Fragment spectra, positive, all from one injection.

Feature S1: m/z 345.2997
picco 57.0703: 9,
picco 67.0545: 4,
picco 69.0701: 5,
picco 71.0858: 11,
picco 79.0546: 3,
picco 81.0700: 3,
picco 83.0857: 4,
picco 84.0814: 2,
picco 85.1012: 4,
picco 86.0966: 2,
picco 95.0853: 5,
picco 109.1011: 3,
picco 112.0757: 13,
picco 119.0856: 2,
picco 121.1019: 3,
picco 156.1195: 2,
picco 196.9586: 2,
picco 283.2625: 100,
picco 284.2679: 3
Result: Ion C20H41O4+, likely [M+H]+ of C20H40O4; structure open. Elutes at 8.3 min.
Chance of each structure for C20H40O4 [M+H]+: 2-(2-hydroxyethoxy)ethyl hexadecanoate, CCCCCCCCCCCCCCCC(=O)OCCOCCO 0.53; other 0.47
Peak formulas, by exact mass: m/z 57.0703 C4H9+; m/z 67.0545 C5H7+; m/z 69.0701 C5H9+; m/z 71.0858 C5H11+; m/z 85.1012 C6H13+; m/z 95.0853 C7H11+; m/z 283.2625 C18H35O2+ (loss of C2H6O2)

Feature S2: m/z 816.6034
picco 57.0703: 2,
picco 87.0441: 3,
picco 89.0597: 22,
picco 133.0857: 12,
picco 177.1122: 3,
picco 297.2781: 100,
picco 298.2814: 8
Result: Ion C41H86NO14+, likely [M+NH4]+ of C41H82O14; structure open. Elutes at 8.4 min.
Chance of each structure for C41H82O14 [M+NH4]+: CCCCCCCCCCCCCCCCC(=O)OCCOCCOCCOCCOCCOCCOCCOCCOCCOCCOCCOCCO (in silico) 0.19; other 0.81
Peak formulas, by exact mass: m/z 89.0597 C4H9O2+; m/z 297.2781 C19H37O2+

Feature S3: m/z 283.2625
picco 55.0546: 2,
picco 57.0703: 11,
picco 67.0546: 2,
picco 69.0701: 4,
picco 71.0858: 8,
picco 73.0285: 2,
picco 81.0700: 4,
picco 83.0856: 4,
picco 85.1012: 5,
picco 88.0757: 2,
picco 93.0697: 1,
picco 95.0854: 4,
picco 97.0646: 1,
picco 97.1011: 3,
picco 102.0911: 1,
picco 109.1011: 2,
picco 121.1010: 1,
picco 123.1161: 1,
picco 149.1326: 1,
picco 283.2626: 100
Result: The ion is C18H35O2+. Possibly an in-source product of S1. Elutes at 8.4 min.
Peak formulas, by exact mass: m/z 55.0546 C4H7+; m/z 57.0703 C4H9+; m/z 67.0546 C5H7+; m/z 69.0701 C5H9+; m/z 71.0858 C5H11+; m/z 73.0285 C3H5O2+; m/z 81.0700 C6H9+; m/z 83.0856 C6H11+; m/z 85.1012 C6H13+; m/z 93.0697 C7H9+; m/z 95.0854 C7H11+; m/z 97.0646 C6H9O+; m/z 97.1011 C7H13+; m/z 109.1011 C8H13+; m/z 121.1010 C9H13+; m/z 123.1161 C9H15+; m/z 149.1326 C11H17+; m/z 283.2626 C18H35O2+ precursor

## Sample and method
Species: Homo sapiens
MS platform: Q Exactive
Treatment: baseline (normal sleep)
Method: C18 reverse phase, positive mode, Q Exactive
Material: stool
Extract: ethanol-water (9:1)
Time: visit 1
Title: ONR Primary - Stool
MassIVE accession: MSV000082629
